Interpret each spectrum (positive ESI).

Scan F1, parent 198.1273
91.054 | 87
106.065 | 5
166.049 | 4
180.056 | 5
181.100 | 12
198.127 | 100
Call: Composition C14H16N+; not identified further. It comes off at 3.9 min.
Peak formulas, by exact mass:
- 91.054 = C7H7+
- 106.065 = C7H8N+ (C7H8 lost)
- 181.100 = C14H13+ (NH3 lost)
- 198.127 = C14H16N+ precursor

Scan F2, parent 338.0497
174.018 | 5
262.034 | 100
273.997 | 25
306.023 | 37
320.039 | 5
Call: Formula C14H11NO9 ([M+H]+), rings plus double bonds: 10. No structure assigned. It comes off at 4.3 min.
Peak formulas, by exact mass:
- 262.034 = C12H8NO6+ (C2H4O3 lost)
- 306.023 = C13H8NO8+ (CH4O lost)
- 320.039 = C14H10NO8+ (H2O lost)

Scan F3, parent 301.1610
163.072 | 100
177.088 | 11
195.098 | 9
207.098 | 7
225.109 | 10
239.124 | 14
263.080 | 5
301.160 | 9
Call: Likely formula C11H20N6O4 ([M+H]+, ion C11H21N6O4+). It comes off at 4.3 min.
Structure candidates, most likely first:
- COCNc1nc(N(CO)COC)nc(N(CO)COC)n1 as [M+H-H2O]+, p=18%
- COCNc1nc(NC(C)=O)nc(N(COC)COC)n1 as [M+H]+, p=7%
- COCN(CO)c1nc(NCO)nc(N(COC)COC)n1 as [M+H-H2O]+, p=6%
- COCNc1nc(N(C)COC)nc(N(C=O)COC)n1 as [M+H]+, p=4%
- other, p=65%
Peak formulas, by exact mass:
- 163.072 = C6H7N6+
- 195.098 = C7H11N6O+
- 207.098 = C8H11N6O+ (C3H10O3 lost)
- 225.109 = C8H13N6O2+ (C3H8O2 lost)
- 239.124 = C9H15N6O2+ (C2H6O2 lost)
- 301.160 = C11H21N6O4+ precursor

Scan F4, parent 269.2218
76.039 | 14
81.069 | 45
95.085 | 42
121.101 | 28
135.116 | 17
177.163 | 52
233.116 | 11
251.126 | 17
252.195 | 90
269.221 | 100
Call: Composition C15H29N2O2+; not identified further. It comes off at 4.4 min.
Peak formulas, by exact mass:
- 76.039 = C2H6NO2+
- 81.069 = C6H9+
- 95.085 = C7H11+
- 121.101 = C9H13+
- 135.116 = C10H15+
- 177.163 = C13H21+ (C2H8N2O2 lost)
- 252.195 = C15H26NO2+ (NH3 lost)
- 269.221 = C15H29N2O2+ precursor

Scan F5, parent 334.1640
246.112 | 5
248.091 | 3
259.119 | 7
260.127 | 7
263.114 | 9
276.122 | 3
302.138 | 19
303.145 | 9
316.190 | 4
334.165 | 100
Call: Likely formula C18H23NO5 ([M+H]+, ion C18H24NO5+). It comes off at 4.5 min.
Peak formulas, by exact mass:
- 246.112 = C14H16NO3+ (C4H8O2 lost)
- 248.091 = C13H14NO4+ (C5H10O lost)
- 259.119 = C15H17NO3+•
- 260.127 = C15H18NO3+ (C3H6O2 lost)
- 263.114 = C14H17NO4+•
- 276.122 = C15H18NO4+ (C3H6O lost)
- 302.138 = C17H20NO4+ (CH4O lost)
- 303.145 = C17H21NO4+•
- 334.165 = C18H24NO5+ precursor

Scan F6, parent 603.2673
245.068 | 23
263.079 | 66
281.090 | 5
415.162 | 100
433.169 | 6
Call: No annotation. It comes off at 4.6 min.

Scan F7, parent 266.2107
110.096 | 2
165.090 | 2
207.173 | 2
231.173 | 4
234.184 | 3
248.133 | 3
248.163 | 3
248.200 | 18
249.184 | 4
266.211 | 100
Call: Composition C16H28NO2+; not identified further. It comes off at 4.9 min.
Peak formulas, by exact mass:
- 110.096 = C7H12N+
- 165.090 = C10H13O2+
- 231.173 = C16H23O+ (H2O + NH3 lost)
- 234.184 = C15H24NO+ (CH4O lost)
- 248.200 = C16H26NO+ (H2O lost)
- 249.184 = C16H25O2+ (NH3 lost)
- 266.211 = C16H28NO2+ precursor

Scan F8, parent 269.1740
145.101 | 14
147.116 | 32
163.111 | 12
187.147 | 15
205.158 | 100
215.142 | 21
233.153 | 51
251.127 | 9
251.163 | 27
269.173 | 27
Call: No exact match. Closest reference: Zaluzanin C, 15-hydroxy, C=C1C(=O)OC2C1CCC(=C)C1CC(O)C(CO)C12 ([M+H]+ 265.1434), shifted by +4.0313 (+H4). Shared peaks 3, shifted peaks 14. Likely C15H24O4, observed as [M+H]+. Treat the relationship as a lead only. It comes off at 4.9 min.
Peak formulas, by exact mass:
- 145.101 = C11H13+
- 147.116 = C11H15+
- 163.111 = C11H15O+
- 187.147 = C14H19+ (CH6O4 lost)
- 205.158 = C14H21O+ (CH2O2 + H2O lost)
- 215.142 = C15H19O+ (3 H2O lost)
- 233.153 = C15H21O2+ (2 H2O lost)
- 251.163 = C15H23O3+ (H2O lost)
- 269.173 = C15H25O4+ precursor

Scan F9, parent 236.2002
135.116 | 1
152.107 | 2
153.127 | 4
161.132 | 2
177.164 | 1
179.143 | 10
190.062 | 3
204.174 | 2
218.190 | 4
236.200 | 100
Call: Composition C15H26NO+; not identified further. It comes off at 5.5 min.
Peak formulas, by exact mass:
- 135.116 = C10H15+
- 152.107 = C9H14NO+ (C6H12 lost)
- 153.127 = C10H17O+ (C5H9N lost)
- 161.132 = C12H17+ (C3H9NO lost)
- 177.164 = C13H21+ (C2H5NO lost)
- 179.143 = C12H19O+ (C3H7N lost)
- 204.174 = C14H22N+ (CH4O lost)
- 218.190 = C15H24N+ (H2O lost)
- 236.200 = C15H26NO+ precursor

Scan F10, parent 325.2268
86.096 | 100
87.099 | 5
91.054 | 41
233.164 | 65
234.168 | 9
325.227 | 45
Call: Composition C21H29N2O+; not identified further. Class: Carboxylic acids and derivatives. It comes off at 5.6 min.
Peak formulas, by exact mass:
- 86.096 = C5H12N+
- 91.054 = C7H7+
- 233.164 = C14H21N2O+ (C7H8 lost)
- 325.227 = C21H29N2O+ precursor

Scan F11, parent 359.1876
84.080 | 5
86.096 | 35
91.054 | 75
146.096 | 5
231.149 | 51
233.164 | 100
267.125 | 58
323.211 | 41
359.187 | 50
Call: Composition C21H28ClN2O+; not identified further. Class: Carboxylic acids and derivatives. It comes off at 5.9 min.
Peak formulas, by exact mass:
- 84.080 = C5H10N+
- 86.096 = C5H12N+
- 91.054 = C7H7+
- 146.096 = C10H12N+
- 231.149 = C14H19N2O+
- 233.164 = C14H21N2O+
- 267.125 = C14H20ClN2O+ (C7H8 lost)
- 323.211 = C21H27N2O+ (HCl lost)
- 359.187 = C21H28ClN2O+ precursor

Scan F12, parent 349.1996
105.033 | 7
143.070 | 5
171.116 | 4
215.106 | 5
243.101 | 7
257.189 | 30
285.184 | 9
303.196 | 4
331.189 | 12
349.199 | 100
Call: Likely formula C20H28O5 ([M+H]+, ion C20H29O5+). It comes off at 6.3 min.
Peak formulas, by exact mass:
- 105.033 = C7H5O+
- 143.070 = C7H11O3+
- 171.116 = C13H15+
- 215.106 = C14H15O2+
- 257.189 = C18H25O+ (C2H4O4 lost)
- 285.184 = C19H25O2+ (CH2O2 + H2O lost)
- 331.189 = C20H27O4+ (H2O lost)
- 349.199 = C20H29O5+ precursor

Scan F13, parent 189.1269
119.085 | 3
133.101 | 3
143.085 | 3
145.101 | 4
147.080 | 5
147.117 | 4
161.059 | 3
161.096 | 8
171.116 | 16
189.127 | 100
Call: Composition C13H17O+; not identified further. It comes off at 6.4 min.
Peak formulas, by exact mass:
- 119.085 = C9H11+ (C4H6O lost)
- 133.101 = C10H13+ (C3H4O lost)
- 143.085 = C11H11+ (C2H6O lost)
- 145.101 = C11H13+ (C2H4O lost)
- 147.080 = C10H11O+ (C3H6 lost)
- 147.117 = C11H15+ (C2H2O lost)
- 161.096 = C11H13O+ (C2H4 lost)
- 171.116 = C13H15+ (H2O lost)
- 189.127 = C13H17O+ precursor

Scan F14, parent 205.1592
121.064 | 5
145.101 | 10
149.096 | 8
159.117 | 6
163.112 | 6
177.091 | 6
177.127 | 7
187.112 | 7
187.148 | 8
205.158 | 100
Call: Composition C14H21O+; not identified further. It comes off at 6.7 min.
Peak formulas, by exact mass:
- 121.064 = C8H9O+ (C6H12 lost)
- 145.101 = C11H13+ (C3H8O lost)
- 149.096 = C10H13O+ (C4H8 lost)
- 159.117 = C12H15+ (C2H6O lost)
- 163.112 = C11H15O+ (C3H6 lost)
- 177.127 = C12H17O+ (C2H4 lost)
- 187.148 = C14H19+ (H2O lost)
- 205.158 = C14H21O+ precursor

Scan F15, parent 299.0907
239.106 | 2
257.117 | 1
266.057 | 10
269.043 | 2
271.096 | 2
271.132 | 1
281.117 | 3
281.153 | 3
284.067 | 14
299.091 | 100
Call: Likely formula C17H14O5 ([M+H]+, ion C17H15O5+). It comes off at 6.8 min.
Peak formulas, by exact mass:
- 266.057 = C16H10O4+•
- 269.043 = C15H9O5+ (C2H6 lost)
- 271.096 = C16H15O4+ (CO lost)
- 284.067 = C16H12O5+•
- 299.091 = C17H15O5+ precursor

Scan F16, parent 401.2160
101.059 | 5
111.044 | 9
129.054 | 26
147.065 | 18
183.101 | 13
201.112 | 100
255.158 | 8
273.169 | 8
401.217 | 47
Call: Composition C20H33O8+; not identified further. Class: Carboxylic acids and derivatives. It comes off at 6.8 min.
Peak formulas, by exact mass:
- 101.059 = C5H9O2+
- 111.044 = C6H7O2+
- 129.054 = C6H9O3+
- 147.065 = C6H11O4+
- 183.101 = C10H15O3+
- 201.112 = C10H17O4+
- 255.158 = C14H23O4+
- 273.169 = C14H25O5+
- 401.217 = C20H33O8+ precursor

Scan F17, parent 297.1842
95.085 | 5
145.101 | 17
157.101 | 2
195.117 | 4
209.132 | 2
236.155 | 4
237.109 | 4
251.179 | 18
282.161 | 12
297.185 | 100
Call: Composition C20H25O2+; not identified further. Class: Prenol lipids. It comes off at 7.0 min.
Peak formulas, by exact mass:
- 95.085 = C7H11+
- 145.101 = C11H13+
- 157.101 = C12H13+
- 195.117 = C15H15+
- 209.132 = C16H17+ (C4H8O2 lost)
- 236.155 = C18H20+•
- 251.179 = C19H23+ (CH2O2 lost)
- 282.161 = C19H22O2+•
- 297.185 = C20H25O2+ precursor

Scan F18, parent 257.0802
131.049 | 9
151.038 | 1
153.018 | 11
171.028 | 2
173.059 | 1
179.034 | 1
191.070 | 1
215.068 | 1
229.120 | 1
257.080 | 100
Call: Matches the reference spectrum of Pinocembrin. Formula C15H12O4, ion [M+H]+, structure C1(=O)CC(c2ccccc2)Oc2cc(O)cc(O)c21. Class: Flavonoids. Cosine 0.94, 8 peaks. It comes off at 7.7 min.
Peak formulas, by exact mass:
- 131.049 = C9H7O+
- 151.038 = C8H7O3+
- 153.018 = C7H5O4+
- 173.059 = C11H9O2+ (C4H4O2 lost)
- 179.034 = C9H7O4+ (piece *C1CC(=O)c2c(O)cc(O)cc2O1)
- 191.070 = C11H11O3+ (C4H2O lost)
- 257.080 = C15H13O4+ precursor

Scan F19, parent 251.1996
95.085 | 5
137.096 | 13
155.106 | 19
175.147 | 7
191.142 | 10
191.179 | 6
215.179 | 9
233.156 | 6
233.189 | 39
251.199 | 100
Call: Likely formula C16H26O2 ([M+H]+, ion C16H27O2+). It comes off at 7.8 min.
Peak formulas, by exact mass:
- 95.085 = C7H11+
- 137.096 = C9H13O+
- 155.106 = C9H15O2+ (C7H12 lost)
- 175.147 = C13H19+ (C3H8O2 lost)
- 191.142 = C13H19O+ (C3H8O lost)
- 191.179 = C14H23+ (C2H4O2 lost)
- 215.179 = C16H23+ (2 H2O lost)
- 233.189 = C16H25O+ (H2O lost)
- 251.199 = C16H27O2+ precursor

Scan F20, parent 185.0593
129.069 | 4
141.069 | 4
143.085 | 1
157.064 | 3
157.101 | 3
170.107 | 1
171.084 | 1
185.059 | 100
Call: Composition C12H9O2+; not identified further. It comes off at 8.2 min.
Peak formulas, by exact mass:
- 129.069 = C10H9+ (C2O2 lost)
- 141.069 = C11H9+ (CO2 lost)
- 157.064 = C11H9O+ (CO lost)
- 185.059 = C12H9O2+ precursor

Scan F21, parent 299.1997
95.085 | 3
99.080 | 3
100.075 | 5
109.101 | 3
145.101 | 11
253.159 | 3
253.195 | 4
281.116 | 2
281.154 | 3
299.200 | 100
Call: Composition C20H27O2+; not identified further. It comes off at 8.2 min.
Structure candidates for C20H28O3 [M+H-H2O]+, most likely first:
- hydroxyretinoate, CC(C=CC1=C(C)C(O)CCC1(C)C)=CC=CC(C)=CC(=O)O, p=19%
- 18-hydroxyretinoate, CC(C=CC1=C(CO)CCCC1(C)C)=CC=CC(C)=CC(=O)O, p=5%
- 19-Hydroxy-13-cis-retinoic acid, CC(C=CC=C(C=CC1=C(C)CCCC1(C)C)CO)=CC(=O)O, p=4%
- other, p=72%
Peak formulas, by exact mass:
- 95.085 = C7H11+
- 99.080 = C6H11O+
- 109.101 = C8H13+
- 145.101 = C11H13+
- 253.195 = C19H25+ (CH2O2 lost)
- 299.200 = C20H27O2+ precursor

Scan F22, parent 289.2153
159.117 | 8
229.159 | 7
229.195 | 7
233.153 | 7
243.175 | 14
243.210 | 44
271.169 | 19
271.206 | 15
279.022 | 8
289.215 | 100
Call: Composition C19H29O2+; not identified further. It comes off at 8.2 min.
Peak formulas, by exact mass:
- 159.117 = C12H15+
- 229.159 = C16H21O+ (C3H8O lost)
- 229.195 = C17H25+ (C2H4O2 lost)
- 233.153 = C15H21O2+ (C4H8 lost)
- 243.210 = C18H27+ (CH2O2 lost)
- 271.206 = C19H27O+ (H2O lost)
- 289.215 = C19H29O2+ precursor

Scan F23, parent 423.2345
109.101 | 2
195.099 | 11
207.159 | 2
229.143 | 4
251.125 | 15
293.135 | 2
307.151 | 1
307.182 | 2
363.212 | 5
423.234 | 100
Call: Likely formula C21H36O7 ([M+Na]+, ion C21H36NaO7+). It comes off at 8.2 min.
Peak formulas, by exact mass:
- 109.101 = C8H13+
- 195.099 = C9H16NaO3+
- 207.159 = C10H23O4+
- 229.143 = C12H21O4+
- 251.125 = C12H20NaO4+
- 293.135 = C14H22NaO5+
- 307.151 = C15H24NaO5+
- 363.212 = C19H32NaO5+ (C2H4O2 lost)
- 423.234 = C21H36NaO7+ precursor

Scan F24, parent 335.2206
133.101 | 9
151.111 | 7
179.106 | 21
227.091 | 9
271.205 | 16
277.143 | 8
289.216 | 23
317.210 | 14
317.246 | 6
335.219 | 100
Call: Composition C20H31O4+; not identified further. It comes off at 8.2 min.
Peak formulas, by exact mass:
- 133.101 = C10H13+
- 151.111 = C10H15O+
- 179.106 = C11H15O2+
- 271.205 = C19H27O+ (CH2O2 + H2O lost)
- 277.143 = C16H21O4+ (C4H10 lost)
- 289.216 = C19H29O2+ (CH2O2 lost)
- 317.210 = C20H29O3+ (H2O lost)
- 335.219 = C20H31O4+ precursor

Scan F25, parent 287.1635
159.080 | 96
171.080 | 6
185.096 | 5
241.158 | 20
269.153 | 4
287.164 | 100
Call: Level 3: related to the [M+H]+ ion of 1,4a-dimethyl-9-oxo-7-propan-2-yl-3,4,10,10a-tetrahydro-2H-phenanthrene-1-carboxylic acid, CC(C)c1ccc2c(c1)C(=O)CC1C(C)(C(=O)O)CCCC21C, with -C2H4 (-28.0313 Da). 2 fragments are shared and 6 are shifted. That gives C18H22O3 ([M+H]+). The formula is firmer than the structure. It comes off at 8.4 min.
Peak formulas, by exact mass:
- 159.080 = C11H11O+
- 171.080 = C12H11O+
- 185.096 = C13H13O+
- 241.158 = C17H21O+ (CH2O2 lost)
- 287.164 = C18H23O3+ precursor

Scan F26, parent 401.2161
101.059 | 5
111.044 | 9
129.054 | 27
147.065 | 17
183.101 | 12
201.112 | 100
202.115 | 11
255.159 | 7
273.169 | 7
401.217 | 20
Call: Composition C20H33O8+; not identified further. Class: Carboxylic acids and derivatives. It comes off at 8.6 min.
Peak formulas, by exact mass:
- 101.059 = C5H9O2+
- 111.044 = C6H7O2+
- 129.054 = C6H9O3+
- 147.065 = C6H11O4+
- 183.101 = C10H15O3+
- 201.112 = C10H17O4+
- 255.159 = C14H23O4+
- 273.169 = C14H25O5+
- 401.217 = C20H33O8+ precursor

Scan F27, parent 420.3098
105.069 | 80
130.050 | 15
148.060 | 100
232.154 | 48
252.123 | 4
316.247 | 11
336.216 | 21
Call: Likely formula C25H41NO4 ([M+H]+, ion C25H42NO4+). Class: Carboxylic acids and derivatives. It comes off at 8.7 min.
Peak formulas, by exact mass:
- 105.069 = C8H9+
- 130.050 = C5H8NO3+
- 148.060 = C5H10NO4+
- 232.154 = C11H22NO4+
- 252.123 = C13H18NO4+
- 316.247 = C17H34NO4+
- 336.216 = C19H30NO4+ (C6H12 lost)

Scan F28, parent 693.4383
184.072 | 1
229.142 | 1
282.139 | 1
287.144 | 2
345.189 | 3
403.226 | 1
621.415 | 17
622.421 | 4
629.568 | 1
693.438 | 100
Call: Likely formula C33H66O13 ([M+Na]+, ion C33H66NaO13+). Another ion of the same compound would help confirm this. It comes off at 8.7 min.
Peak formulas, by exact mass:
- 229.142 = C12H21O4+
- 345.189 = C17H29O7+
- 621.415 = C30H62NaO11+ (C3H4O2 lost)
- 693.438 = C33H66NaO13+ precursor

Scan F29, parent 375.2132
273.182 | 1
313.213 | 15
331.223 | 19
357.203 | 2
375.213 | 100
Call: Likely formula C20H32O5 ([M+Na]+, ion C20H32NaO5+). It comes off at 8.8 min.
Structure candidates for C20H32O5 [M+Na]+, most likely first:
- Neorustmicin D, CCC1OC(=O)C(C)C(O)C(=O)CC(C)=CC(C)C(O)C(C)=CC1C, p=16%
- Narbonolide, CCC1OC(=O)C(C)C(=O)C(C)C(O)C(C)CC(C)C(=O)C=CC1C, p=8%
- Neorustmicin C, CCC1OC(=O)C(C)C(O)C(C)=CC(=O)CC(C)C(O)C(C)=CC1C, p=7%
- other, p=69%
Peak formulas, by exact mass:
- 273.182 = C16H26NaO2+
- 313.213 = C19H30NaO2+ (CH2O3 lost)
- 331.223 = C19H32NaO3+ (CO2 lost)
- 357.203 = C20H30NaO4+ (H2O lost)
- 375.213 = C20H32NaO5+ precursor

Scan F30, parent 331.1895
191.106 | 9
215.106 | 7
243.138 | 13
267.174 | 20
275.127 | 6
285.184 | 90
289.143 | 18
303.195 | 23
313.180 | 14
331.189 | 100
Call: [M+H]+, C20H26O4, Oc1c(C(C)C)cc2c(c1O)C13CCCC(C)(C)C1CC2OC3=O, carnosol [level 2]. It comes off at 9.0 min.
Peak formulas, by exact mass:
- 191.106 = C12H15O2+
- 215.106 = C14H15O2+
- 243.138 = C16H19O2+ (C4H8O2 lost)
- 267.174 = C19H23O+ (CH2O2 + H2O lost)
- 275.127 = C16H19O4+ (C4H8 lost)
- 285.184 = C19H25O2+ (CH2O2 lost)
- 289.143 = C17H21O4+ (C3H6 lost)
- 303.195 = C19H27O3+ (CO lost)
- 313.180 = C20H25O3+ (H2O lost)
- 331.189 = C20H27O4+ precursor

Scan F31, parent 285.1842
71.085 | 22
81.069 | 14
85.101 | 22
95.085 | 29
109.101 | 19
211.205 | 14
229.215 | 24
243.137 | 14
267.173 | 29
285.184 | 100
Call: Composition C19H25O2+; not identified further. May be an in-source fragment. It comes off at 9.0 min.
Peak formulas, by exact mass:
- 71.085 = C5H11+
- 81.069 = C6H9+
- 85.101 = C6H13+
- 95.085 = C7H11+
- 109.101 = C8H13+
- 243.137 = C16H19O2+ (C3H6 lost)
- 267.173 = C19H23O+ (H2O lost)
- 285.184 = C19H25O2+ precursor

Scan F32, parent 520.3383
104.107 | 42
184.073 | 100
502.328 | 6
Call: Level 3: LPC 18:2 | C26H50NO7P | [M+H]+. The chain is known only by its carbons and double bonds. It comes off at 9.1 min.
Peak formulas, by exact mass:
- 104.107 = C5H14NO+
- 184.073 = C5H15NO4P+
- 502.328 = C26H49NO6P+ (H2O lost)

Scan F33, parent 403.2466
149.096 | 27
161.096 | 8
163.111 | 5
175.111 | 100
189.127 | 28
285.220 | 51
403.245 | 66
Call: Likely formula C24H34O5 ([M+H]+, ion C24H35O5+). It comes off at 9.4 min.
Peak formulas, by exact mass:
- 149.096 = C10H13O+
- 161.096 = C11H13O+
- 163.111 = C11H15O+
- 175.111 = C12H15O+
- 189.127 = C13H17O+
- 285.220 = C20H29O+
- 403.245 = C24H35O5+ precursor

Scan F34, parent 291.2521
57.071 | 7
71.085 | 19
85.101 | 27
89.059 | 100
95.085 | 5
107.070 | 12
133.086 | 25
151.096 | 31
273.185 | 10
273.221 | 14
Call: Likely formula C16H34O4 ([M+H]+, ion C16H35O4+). It comes off at 9.5 min.
Structure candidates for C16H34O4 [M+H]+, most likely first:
- 2-[2-(2-decoxyethoxy)ethoxy]ethanol, CCCCCCCCCCOCCOCCOCCO, p=30%
- 2-[2-[2-(8-methylnonoxy)ethoxy]ethoxy]ethanol, CC(C)CCCCCCCOCCOCCOCCO, p=16%
- 2-[2-[2-(7-methylnonoxy)ethoxy]ethoxy]ethanol, CCC(C)CCCCCCOCCOCCOCCO, p=6%
- 2-[2-[2-(3-methylnonoxy)ethoxy]ethoxy]ethanol, CCCCCCC(C)CCOCCOCCOCCO, p=6%
- other, p=42%
Peak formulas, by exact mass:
- 57.071 = C4H9+
- 71.085 = C5H11+
- 85.101 = C6H13+
- 95.085 = C7H11+
- 107.070 = C4H11O3+
- 151.096 = C6H15O4+

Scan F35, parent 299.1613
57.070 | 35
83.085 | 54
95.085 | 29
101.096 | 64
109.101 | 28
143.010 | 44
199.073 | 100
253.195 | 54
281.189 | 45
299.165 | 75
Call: Composition C12H28O6P+; not identified further. May be an in-source fragment. It comes off at 9.6 min.
Peak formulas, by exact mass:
- 57.070 = C4H9+
- 83.085 = C6H11+
- 95.085 = C7H11+
- 101.096 = C6H13O+
- 109.101 = C8H13+
- 143.010 = C2H8O5P+
- 199.073 = C6H16O5P+

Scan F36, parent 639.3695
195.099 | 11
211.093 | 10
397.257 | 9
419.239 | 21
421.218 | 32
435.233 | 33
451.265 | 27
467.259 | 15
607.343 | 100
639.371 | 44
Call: Likely formula C32H56O11 ([M+Na]+, ion C32H56NaO11+). It comes off at 9.7 min.
Peak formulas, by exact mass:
- 195.099 = C9H16NaO3+
- 211.093 = C9H16NaO4+
- 397.257 = C22H37O6+
- 419.239 = C22H36NaO6+
- 421.218 = C21H34NaO7+
- 435.233 = C22H36NaO7+
- 451.265 = C23H40NaO7+
- 467.259 = C23H40NaO8+
- 607.343 = C31H52NaO10+ (CH4O lost)
- 639.371 = C32H56NaO11+ precursor

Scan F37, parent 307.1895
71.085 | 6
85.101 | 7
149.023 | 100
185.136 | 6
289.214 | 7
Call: Likely formula C18H26O4 ([M+H]+, ion C18H27O4+). Class: Benzene and substituted derivatives. It comes off at 9.7 min.
Peak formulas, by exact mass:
- 71.085 = C5H11+
- 85.101 = C6H13+
- 149.023 = C8H5O3+

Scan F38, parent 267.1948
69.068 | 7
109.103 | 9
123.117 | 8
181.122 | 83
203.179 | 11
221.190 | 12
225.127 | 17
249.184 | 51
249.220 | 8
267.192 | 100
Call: No confident match or formula. It comes off at 9.7 min.

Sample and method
Source given for the study: environmental samples
Acquired on: LTQ Orbitrap Elite
Preparation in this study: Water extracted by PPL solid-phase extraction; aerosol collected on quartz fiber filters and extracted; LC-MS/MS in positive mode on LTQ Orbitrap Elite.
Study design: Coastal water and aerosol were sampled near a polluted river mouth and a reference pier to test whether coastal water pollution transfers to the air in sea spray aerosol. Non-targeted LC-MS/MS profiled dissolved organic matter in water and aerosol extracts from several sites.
Latitude and longitude as deposited: 32.63 N, 117.14 W
Setting: coastal air
Material: aerosol
Method: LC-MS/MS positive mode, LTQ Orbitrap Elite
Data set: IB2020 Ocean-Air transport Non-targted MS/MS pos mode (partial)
